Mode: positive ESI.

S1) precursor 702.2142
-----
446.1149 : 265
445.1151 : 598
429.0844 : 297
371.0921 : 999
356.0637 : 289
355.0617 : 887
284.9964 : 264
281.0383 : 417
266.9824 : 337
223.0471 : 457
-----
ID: C30H35F3N3O13+ fits the precursor and fragments; [M+H]+ of C30H34F3N3O13. Structure not assigned. Retention 8.4 min.
Peak assignments: 223.0471 C11H6F3N2+

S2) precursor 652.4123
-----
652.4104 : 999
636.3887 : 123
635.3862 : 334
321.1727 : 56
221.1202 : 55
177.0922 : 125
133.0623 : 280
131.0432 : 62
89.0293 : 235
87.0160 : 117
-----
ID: Level 4: C36H59N3O4S | [M+Na]+. Retention 2.9 min.
Peak assignments: 131.0432 C2H8N2NaO3+; 133.0623 C7H10NaO+; 221.1202 C10H21O3S+; 635.3862 C36H56N2NaO4S+ (loss of NH3); 652.4104 C36H59N3NaO4S+ precursor

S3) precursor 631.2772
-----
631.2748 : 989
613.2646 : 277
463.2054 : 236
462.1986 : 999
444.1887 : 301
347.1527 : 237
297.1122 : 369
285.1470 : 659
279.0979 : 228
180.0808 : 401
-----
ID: Formula C32H37F3N4O6 ([M+H]+), rings plus double bonds: 15. No structure assigned. Retention 4.4 min.
Peak assignments: 180.0808 C13H10N+; 444.1887 C24H25F3N3O2+ (loss of C8H13NO4); 613.2646 C32H36F3N4O5+ (loss of H2O); 631.2748 C32H38F3N4O6+ precursor

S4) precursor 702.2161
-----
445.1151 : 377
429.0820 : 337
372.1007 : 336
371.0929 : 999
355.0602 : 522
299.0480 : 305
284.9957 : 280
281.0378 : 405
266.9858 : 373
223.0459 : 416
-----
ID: Formula C30H34F3N3O13 ([M+H]+), rings plus double bonds: 14. No structure assigned. Retention 8.4 min.
Peak assignments: 223.0459 C7H11O8+

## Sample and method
Species: Homo sapiens
Acquired on: maXis
Sample metadata: treatment: storage in 95% ethanol; material: feces on swab
Project: 20200205 FecalKit LCMS Evaluation
